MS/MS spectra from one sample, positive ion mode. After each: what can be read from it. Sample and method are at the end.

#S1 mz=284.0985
110.0387 5
128.0501 4
134.0431 4
135.0354 7
150.0803 15
152.0589 100
153.0209 4
153.0419 11 C5H5N4O2+ (C5H9NO3 lost)
153.0606 7
154.0571 3
Annotation: Ion C10H14N5O5+, likely [M+H]+ of C10H13N5O5; structure open. RT 0.5 min.
Chance of each structure for C10H13N5O5 [M+H]+: Guanosine, Nc1nc2c(ncn2C2OC(CO)C(O)C2O)c(=O)[nH]1 0.42; something else 0.58

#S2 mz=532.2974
120.0657 17 C4H10NO3+
171.1143 25 C8H15N2O2+
173.0898 46
185.1651 100 C10H21N2O+
201.0849 54
202.0910 15
213.0928 26 C14H13O2+
213.1634 81 C16H21+
231.1008 35
284.1950 26
Annotation: Ion C23H42N5O9+, likely [M+H]+ of C23H41N5O9; structure open. RT 1.6 min.

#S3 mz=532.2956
171.1132 12 C8H15N2O2+
173.0945 41
185.1655 100 C10H21N2O+
201.0882 68 C8H13N2O4+
213.0863 16
213.1613 75 C11H21N2O2+
214.1604 8 C15H20N+
231.0991 44 C9H15N2O5+
284.1950 18
302.1331 22
Annotation: Ion C23H42N5O9+, likely [M+H]+ of C23H41N5O9; structure open. RT 3.4 min.

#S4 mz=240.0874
148.0413 24 C8H6NO2+ (C3H8O3 lost)
162.0565 86 C9H8NO2+ (C2H6O3 lost)
172.0896 41
180.0669 100 C9H10NO3+ (C2H4O2 lost)
190.0508 18 C10H8NO3+ (CH6O2 lost)
194.0836 28 C10H12NO3+ (CH2O2 lost)
198.0675 27
208.0610 36 C10H10NO4+ (CH4O lost)
216.0781 53
222.0792 22 C11H12NO4+ (H2O lost)
Annotation: Ion C11H14NO5+, likely [M+H]+ of C11H13NO5; structure open. RT 3.4 min.

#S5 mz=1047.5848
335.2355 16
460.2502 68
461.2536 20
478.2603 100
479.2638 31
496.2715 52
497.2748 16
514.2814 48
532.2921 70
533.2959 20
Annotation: No annotation. RT 3.5 min.

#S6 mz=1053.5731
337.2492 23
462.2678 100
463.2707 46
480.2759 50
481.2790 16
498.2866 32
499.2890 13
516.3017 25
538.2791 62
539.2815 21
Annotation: Composition C52H90N2NaO14S2+; not identified further. RT 4.1 min.

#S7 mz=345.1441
178.0877 26 C10H12NO2+ (C8H9NO3 lost)
241.0958 26
283.1056 52 C16H15N2O3+ (C2H6O2 lost)
284.1133 52
285.1240 55 C16H17N2O3+ (C2H4O2 lost)
299.1393 37 C17H19N2O3+ (CH2O2 lost)
312.1097 40
317.1511 25 C17H21N2O4+ (CO lost)
327.1319 100 C18H19N2O4+ (H2O lost)
345.1443 59 precursor
Annotation: Ion C18H21N2O5+, likely [M+H]+ of C18H20N2O5; structure open. RT 4.6 min.

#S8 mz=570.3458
126.0240 30 C2H8NO3S+
213.1660 32
227.1798 34 C17H23+
253.1952 100 C19H25+
255.2106 58 C19H27+
262.1111 35
335.2723 55
393.3145 44 C28H41O+ (C2H11NO6S lost)
516.3146 82 C30H46NO4S+ (3 H2O lost)
518.3260 88
Annotation: Ion C30H52NO7S+, likely [M+H]+ of C30H51NO7S; structure open. Likely class: Steroids and steroid derivatives. RT 5.0 min.
Chance of each structure: CC(C=CC(C)C1CCC2C3C(O)CC4CC(O)CCC4(C)C3CC(O)C12C)C(C)C(=O)NCCS(=O)(=O)O as [M+H]+ (in silico) 0.10; CC(CCC(C)(O)C(C)C(=O)NCCS(=O)(=O)O)C1CCC2C3C(O)CC4CC(O)CCC4(C)C3CC(O)C12C as [M+H-H2O]+ (in silico) 0.04; something else 0.86

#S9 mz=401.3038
107.0895 29
147.1172 31 C11H15+
159.1188 30 C12H15+
175.1492 46 C13H19+
187.1507 28 C14H19+
199.1490 31 C15H19+
239.1807 100 C18H23+ (C8H18O3 lost)
365.2844 67 C26H37O+ (2 H2O lost)
381.3141 28
383.2929 41 C26H39O2+ (H2O lost)
Annotation: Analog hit: 5beta-Bufol | CC(CCCC(C)(O)CO)C1CCC2C3C(O)CC4CC(O)CCC4(C)C3CC(O)C12C | [M+H-2H2O]+ | delta -16.0313 | -CH4. Ion formula C26H41O3+. The link is tentative. RT 5.1 min.

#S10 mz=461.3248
145.1021 33 C11H13+
147.1199 38
185.1336 33 C14H17+
199.1495 36 C15H19+
211.1520 53
225.1654 32 C17H21+
251.1776 36 C19H23+
253.1947 100 C19H25+
271.2042 76 C19H27O+ (C9H18O4 lost)
407.2935 54 C28H39O2+ (3 H2O lost)
Annotation: Precursor ion composition C28H45O5+; no structure assigned. RT 5.2 min.

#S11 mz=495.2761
145.1032 8 C11H13+
173.0984 17
209.1329 9 C16H17+
211.1476 8 C16H19+
321.2585 22
379.2975 36
380.2990 8
397.3093 100 C27H41O2+ (H2O4S lost)
398.3094 29
415.3161 9
Annotation: Ion formula probably C27H43O6S+. RT 5.4 min.

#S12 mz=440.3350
159.1199 11
199.1514 9
209.1357 9
213.1638 17 C16H21+
227.1449 14
319.2393 11
337.2505 18 C24H33O+ (CH13NO4 lost)
369.2770 100 C25H37O2+ (H9NO3 lost)
370.2805 28
387.2869 12 C25H39O3+ (2 H2O + NH3 lost)
Annotation: [M+NH4]+ of C25H42O5. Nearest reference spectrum Cholic Acid, Methyl Ester, COC(=O)CCC(C)C1CCC2C3C(O)CC4CC(O)CCC4(C)C3CC(O)C12C; the fit is partial, so an isomer is as likely. RT 5.6 min.

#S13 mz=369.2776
119.0882 33
145.1032 43 C11H13+
159.1187 45 C12H15+
185.1338 42 C14H17+ (C11H20O2 lost)
199.1498 64 C15H19+ (C10H18O2 lost)
211.1469 51 C16H19+ (C9H18O2 lost)
213.1646 78 C16H21+ (C9H16O2 lost)
227.1445 42 C16H19O+ (C9H18O lost)
227.1818 40 C17H23+ (C8H14O2 lost)
369.2760 100 precursor
Annotation: Composition C25H37O2+; not identified further. Likely class: Steroids and steroid derivatives. May be an in-source fragment. Co-elutes with S12, which gives this ion as a fragment: possibly formed in the source. RT 5.6 min.

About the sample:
Source given for the study: animalia
Acquired on: maXis
Preparation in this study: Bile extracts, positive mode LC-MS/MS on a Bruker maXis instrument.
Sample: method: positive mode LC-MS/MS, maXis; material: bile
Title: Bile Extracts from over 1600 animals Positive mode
